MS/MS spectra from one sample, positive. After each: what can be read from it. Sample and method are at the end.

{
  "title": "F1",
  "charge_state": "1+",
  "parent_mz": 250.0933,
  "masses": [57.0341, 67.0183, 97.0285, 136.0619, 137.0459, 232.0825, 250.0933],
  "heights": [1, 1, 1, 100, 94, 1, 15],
  "ann": ["", "", "", "C5H6N5+ (loss of C5H6O3)", "C5H5N4O+ (loss of C5H7NO2)", "", "C10H12N5O3+ precursor"]
}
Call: Likely formula C10H11N5O3 ([M+H]+, ion C10H12N5O3+). Observed at 34 s.
Ranked candidates for C10H11N5O3 [M+H]+: 0.11 Nc1ncnc2c1ncn2C1OC(CO)C2OC21; 0.07 Nc1ncnc2c1ncn2C1C=C(O)C(CO)O1 (in silico); 0.06 Nc1ncnc2c1ncn2C1OC(CO)=CC1O; 0.03 2-(6-aminopurin-9-yl)-5-methylideneoxolane-3,4-diol, C=C1OC(n2cnc3c(N)ncnc32)C(O)C1O; 0.73 something else

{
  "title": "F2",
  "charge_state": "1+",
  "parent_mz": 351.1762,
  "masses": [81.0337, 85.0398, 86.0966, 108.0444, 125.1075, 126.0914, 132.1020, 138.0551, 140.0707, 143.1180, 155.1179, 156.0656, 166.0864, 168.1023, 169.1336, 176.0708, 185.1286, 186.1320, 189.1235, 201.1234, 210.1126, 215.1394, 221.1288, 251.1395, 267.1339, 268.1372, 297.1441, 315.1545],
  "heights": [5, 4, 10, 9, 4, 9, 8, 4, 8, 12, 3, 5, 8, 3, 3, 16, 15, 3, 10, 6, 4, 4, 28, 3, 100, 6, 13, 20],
  "ann": ["C5H5O+", "", "C5H12N+", "C6H6NO+", "", "C7H12NO+", "C6H14NO2+", "", "C7H10NO2+", "C7H15N2O+", "", "C7H10NO3+ (loss of C7H17NO5)", "C9H12NO2+ (loss of C5H15NO6)", "", "", "C10H10NO2+ (loss of C4H17NO6)", "C9H17N2O2+ (loss of C5H10O6)", "", "C8H17N2O3+ (loss of C6H10O5)", "C9H17N2O3+ (loss of C5H10O5)", "", "", "C12H17N2O2+ (loss of C2H10O6)", "", "C13H19N2O4+ (loss of CH8O4)", "", "C14H21N2O5+ (loss of 3 H2O)", "C14H23N2O6+ (loss of 2 H2O)"]
}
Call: Likely formula C14H26N2O8 ([M+H]+, ion C14H27N2O8+). Class: Carboxylic acids and derivatives. Observed at 36 s.

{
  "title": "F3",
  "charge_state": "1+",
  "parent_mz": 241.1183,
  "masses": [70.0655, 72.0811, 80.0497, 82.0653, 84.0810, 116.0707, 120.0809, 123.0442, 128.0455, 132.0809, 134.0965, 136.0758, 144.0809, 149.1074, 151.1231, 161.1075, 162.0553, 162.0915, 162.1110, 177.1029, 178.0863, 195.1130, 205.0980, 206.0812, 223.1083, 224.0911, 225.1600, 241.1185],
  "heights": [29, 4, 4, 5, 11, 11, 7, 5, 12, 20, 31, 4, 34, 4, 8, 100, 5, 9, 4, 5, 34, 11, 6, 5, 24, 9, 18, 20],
  "ann": ["C4H8N+ (loss of C7H9NO4)", "C4H10N+ (loss of C7H7NO4)", "", "C5H8N+ (loss of C6H9NO4)", "C5H10N+ (loss of C6H7NO4)", "C5H10NO2+ (loss of C6H7NO2)", "C8H10N+ (loss of C3H7NO4)", "C7H7O2+ (loss of C4H10N2O2)", "", "C9H10N+ (loss of C2H7NO4)", "C9H12N+ (loss of C2H5NO4)", "", "C10H10N+ (loss of CH7NO4)", "C9H13N2+ (loss of C2H4O4)", "C9H15N2+ (loss of C2H2O4)", "C10H13N2+ (loss of CH4O4)", "C9H8NO2+ (loss of C2H9NO2)", "C10H12NO+ (loss of CH5NO3)", "", "C10H13N2O+ (loss of CH2O2 + H2O)", "C10H12NO2+ (loss of CH5NO2)", "C10H15N2O2+ (loss of CH2O2)", "C11H13N2O2+ (loss of 2 H2O)", "C11H12NO3+ (loss of H2O + NH3)", "C11H15N2O3+ (loss of H2O)", "C11H14NO4+ (loss of NH3)", "", "C11H17N2O4+ precursor"]
}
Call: Composition C11H17N2O4+; not identified further. Observed at 36 s.

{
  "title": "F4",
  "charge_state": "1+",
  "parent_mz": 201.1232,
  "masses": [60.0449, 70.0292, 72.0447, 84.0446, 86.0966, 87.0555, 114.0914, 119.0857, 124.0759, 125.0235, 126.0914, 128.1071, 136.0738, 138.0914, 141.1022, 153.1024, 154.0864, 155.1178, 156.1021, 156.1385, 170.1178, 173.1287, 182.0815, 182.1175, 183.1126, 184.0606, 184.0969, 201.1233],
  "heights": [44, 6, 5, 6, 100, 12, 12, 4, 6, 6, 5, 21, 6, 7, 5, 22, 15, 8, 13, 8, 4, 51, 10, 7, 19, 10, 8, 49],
  "ann": ["C2H6NO+ (loss of C7H11NO2)", "C3H4NO+ (loss of C6H13NO2)", "C3H6NO+ (loss of C6H11NO2)", "C4H6NO+ (loss of C5H11NO2)", "C5H12N+ (loss of C4H5NO3)", "C3H7N2O+ (loss of C6H10O2)", "C6H12NO+ (loss of C3H5NO2)", "", "C7H10NO+ (loss of C2H7NO2)", "", "C7H12NO+ (loss of C2H5NO2)", "C7H14NO+ (loss of C2H3NO2)", "", "C8H12NO+ (loss of CH5NO2)", "C7H13N2O+ (loss of C2H4O2)", "C8H13N2O+ (loss of CH4O2)", "C8H12NO2+ (loss of CH5NO)", "C8H15N2O+ (loss of CH2O2)", "C8H14NO2+ (loss of CH3NO)", "", "", "C8H17N2O2+ (loss of CO)", "", "", "C9H15N2O2+ (loss of H2O)", "", "C9H14NO3+ (loss of NH3)", "C9H17N2O3+ precursor"]
}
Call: Composition C9H17N2O3+; not identified further. Class: Carboxylic acids and derivatives. Observed at 37 s.

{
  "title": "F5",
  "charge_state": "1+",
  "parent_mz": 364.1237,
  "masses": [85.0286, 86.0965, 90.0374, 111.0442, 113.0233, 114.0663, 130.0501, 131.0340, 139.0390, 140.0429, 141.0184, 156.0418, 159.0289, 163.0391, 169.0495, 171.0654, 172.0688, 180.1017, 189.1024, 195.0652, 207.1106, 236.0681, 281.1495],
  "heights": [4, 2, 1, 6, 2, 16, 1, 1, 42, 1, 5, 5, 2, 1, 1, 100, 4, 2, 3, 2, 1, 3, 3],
  "ann": ["", "", "", "C6H7O2+", "", "", "", "", "C7H7O3+", "", "C6H5O4+", "", "", "", "", "C8H11O4+ (loss of C6H11NO6)", "", "", "", "", "", "", ""]
}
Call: Likely formula C14H18O10 ([M+NH4]+, ion C14H22NO10+). Class: Organooxygen compounds. Observed at 38 s.

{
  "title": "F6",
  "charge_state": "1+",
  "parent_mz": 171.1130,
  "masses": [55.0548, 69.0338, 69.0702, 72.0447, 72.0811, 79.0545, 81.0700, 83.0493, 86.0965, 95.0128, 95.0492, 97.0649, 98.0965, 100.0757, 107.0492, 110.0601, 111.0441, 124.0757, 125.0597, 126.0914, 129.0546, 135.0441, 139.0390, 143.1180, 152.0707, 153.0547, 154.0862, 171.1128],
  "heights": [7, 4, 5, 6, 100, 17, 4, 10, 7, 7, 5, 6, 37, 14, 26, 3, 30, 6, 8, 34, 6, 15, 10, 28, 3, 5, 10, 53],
  "ann": ["C4H7+ (loss of C4H8N2O2)", "", "C5H9+ (loss of C3H6N2O2)", "C3H6NO+ (loss of C5H9NO)", "C4H10N+ (loss of C4H5NO2)", "C6H7+ (loss of C2H8N2O2)", "C6H9+ (loss of C2H6N2O2)", "C5H7O+ (loss of C3H8N2O)", "C5H12N+ (loss of C3H3NO2)", "", "C6H7O+ (loss of C2H8N2O)", "C6H9O+ (loss of C2H6N2O)", "C6H12N+ (loss of C2H3NO2)", "C5H10NO+ (loss of C3H5NO)", "C7H7O+ (loss of CH8N2O)", "", "C6H7O2+ (loss of C2H8N2)", "C7H10NO+ (loss of CH5NO)", "C7H9O2+ (loss of CH6N2)", "C7H12NO+ (loss of CH3NO)", "", "", "", "C7H15N2O+ (loss of CO)", "", "", "C8H12NO2+ (loss of NH3)", "C8H15N2O2+ precursor"]
}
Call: Composition C8H15N2O2+; not identified further. Class: Carboxylic acids and derivatives. Observed at 52 s.

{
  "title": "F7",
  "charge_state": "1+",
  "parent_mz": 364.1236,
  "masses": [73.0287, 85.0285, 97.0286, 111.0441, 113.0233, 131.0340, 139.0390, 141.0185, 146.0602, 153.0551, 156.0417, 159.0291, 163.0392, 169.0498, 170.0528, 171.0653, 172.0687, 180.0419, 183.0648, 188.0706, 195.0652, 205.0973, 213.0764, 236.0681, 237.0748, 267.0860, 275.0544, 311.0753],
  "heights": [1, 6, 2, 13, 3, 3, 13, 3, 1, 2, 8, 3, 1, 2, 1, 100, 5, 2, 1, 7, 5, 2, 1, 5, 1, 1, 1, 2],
  "ann": ["", "C4H5O2+", "", "C6H7O2+", "", "", "C7H7O3+", "", "", "", "", "", "", "", "", "C8H11O4+ (loss of C6H11NO6)", "", "", "", "C11H10NO2+ (loss of C3H12O8)", "C10H11O4+ (loss of C4H11NO6)", "", "", "", "", "", "", ""]
}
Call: Composition C14H22NO10+; not identified further. Class: Organooxygen compounds. Observed at 63 s.

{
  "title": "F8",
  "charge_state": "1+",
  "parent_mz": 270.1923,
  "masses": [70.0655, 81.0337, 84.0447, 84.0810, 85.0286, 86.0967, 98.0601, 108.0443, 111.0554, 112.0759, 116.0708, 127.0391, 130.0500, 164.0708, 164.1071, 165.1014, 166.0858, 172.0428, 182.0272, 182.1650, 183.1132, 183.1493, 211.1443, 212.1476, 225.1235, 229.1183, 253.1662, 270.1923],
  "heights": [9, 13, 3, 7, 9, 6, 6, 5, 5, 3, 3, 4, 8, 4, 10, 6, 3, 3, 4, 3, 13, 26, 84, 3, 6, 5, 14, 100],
  "ann": ["C4H8N+", "C5H5O+ (loss of C7H19N5O)", "", "C5H10N+ (loss of C7H14N4O2)", "C4H5O2+ (loss of C8H19N5)", "C5H12N+ (loss of C7H12N4O2)", "C5H8NO+ (loss of C7H16N4O)", "C6H6NO+ (loss of C6H18N4O)", "C5H7N2O+ (loss of C7H17N3O)", "", "", "", "", "", "C10H14NO+ (loss of C2H10N4O)", "", "", "", "", "", "C9H15N2O2+ (loss of C3H9N3)", "C10H19N2O+ (loss of C2H5N3O)", "C11H19N2O2+ (loss of CH5N3)", "", "", "", "C12H21N4O2+ (loss of NH3)", "C12H24N5O2+ precursor"]
}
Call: Likely formula C12H23N5O2 ([M+H]+, ion C12H24N5O2+). Class: Carboxylic acids and derivatives. Observed at 66 s.
Ranked candidates for C12H23N5O2 [M+H]+: 0.38 cyclo(L-Leu-Arg), CC(C)CC1NC(=O)C(CCCNC(=N)N)NC1=O; 0.04 CCC(C)C1NC(=O)C(CCCNC(=N)N)NC1=O (in silico); 0.58 something else

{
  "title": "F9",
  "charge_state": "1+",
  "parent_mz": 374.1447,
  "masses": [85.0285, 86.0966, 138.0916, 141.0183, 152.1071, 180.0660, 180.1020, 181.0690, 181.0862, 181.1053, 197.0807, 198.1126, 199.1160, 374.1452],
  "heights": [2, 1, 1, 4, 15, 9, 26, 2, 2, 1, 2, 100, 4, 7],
  "ann": ["", "", "", "", "C9H14NO+", "C9H10NO3+ (loss of C7H14O6)", "C10H14NO2+ (loss of C6H10O7)", "", "", "", "", "C10H16NO3+ (loss of C6H8O6)", "", "C16H24NO9+ precursor"]
}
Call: Composition C16H24NO9+; not identified further. Observed at 67 s.

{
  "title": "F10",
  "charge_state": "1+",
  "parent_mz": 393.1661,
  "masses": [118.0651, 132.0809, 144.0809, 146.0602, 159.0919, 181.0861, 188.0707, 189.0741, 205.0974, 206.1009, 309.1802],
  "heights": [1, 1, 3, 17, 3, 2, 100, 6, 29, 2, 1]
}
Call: No confident match or formula. Observed at 71 s.

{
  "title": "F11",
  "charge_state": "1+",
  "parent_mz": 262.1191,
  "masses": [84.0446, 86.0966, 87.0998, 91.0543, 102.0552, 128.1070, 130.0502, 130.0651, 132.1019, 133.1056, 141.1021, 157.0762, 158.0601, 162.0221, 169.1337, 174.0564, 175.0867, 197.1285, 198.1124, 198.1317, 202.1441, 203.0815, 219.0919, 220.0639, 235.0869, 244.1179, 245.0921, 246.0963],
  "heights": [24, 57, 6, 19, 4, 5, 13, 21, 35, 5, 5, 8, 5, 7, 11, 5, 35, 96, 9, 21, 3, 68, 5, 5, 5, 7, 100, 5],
  "ann": ["C4H6NO+ (loss of C9H10N2O2)", "C5H12N+ (loss of C8H4N2O3)", "", "C7H7+ (loss of C6H9N3O3)", "", "", "C5H8NO3+ (loss of C8H8N2)", "C9H8N+ (loss of C4H8N2O3)", "", "", "C7H13N2O+ (loss of C6H3NO2)", "C10H9N2+ (loss of C3H7NO3)", "C10H8NO+ (loss of C3H8N2O2)", "", "", "", "C10H11N2O+ (loss of C3H5NO2)", "", "", "", "", "C11H11N2O2+ (loss of C2H5NO)", "", "", "", "", "C13H13N2O3+ (loss of NH3)", ""]
}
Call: Composition C13H16N3O3+; not identified further. Observed at 73 s.

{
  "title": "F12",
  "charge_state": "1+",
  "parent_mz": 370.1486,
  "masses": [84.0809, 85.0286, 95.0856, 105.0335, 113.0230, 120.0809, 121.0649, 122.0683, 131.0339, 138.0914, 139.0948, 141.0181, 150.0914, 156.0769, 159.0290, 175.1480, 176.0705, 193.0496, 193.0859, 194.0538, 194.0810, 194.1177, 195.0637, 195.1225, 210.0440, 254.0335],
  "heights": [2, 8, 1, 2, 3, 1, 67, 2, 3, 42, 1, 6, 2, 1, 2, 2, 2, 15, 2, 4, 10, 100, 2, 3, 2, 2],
  "ann": ["", "C4H5O2+", "", "", "", "", "C8H9O+", "", "", "C8H12NO+", "", "C6H5O4+", "", "", "", "", "", "C10H9O4+ (loss of C7H15NO4)", "", "", "C10H12NO3+ (loss of C7H12O5)", "C11H16NO2+ (loss of C6H8O6)", "", "", "", ""]
}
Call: Likely formula C17H23NO8 ([M+H]+, ion C17H24NO8+). Class: Organooxygen compounds. Observed at 77 s.
Ranked candidates for C17H23NO8 [M+H]+: 0.22 CCC(=O)NCCc1ccc(OC2OC(C(=O)O)C(O)C(O)C2O)cc1 (in silico); 0.78 something else

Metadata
Source: Homo sapiens
Mass spectrometer: Q Exactive
Preparation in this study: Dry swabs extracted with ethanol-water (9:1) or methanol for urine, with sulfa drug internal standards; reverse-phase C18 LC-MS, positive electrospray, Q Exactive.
This injection: clinical group: healthy; method: C18 positive ESI, Q Exactive; extract: methanol; material: urine
Dataset: Amerindians UrbanizationGradient
MassIVE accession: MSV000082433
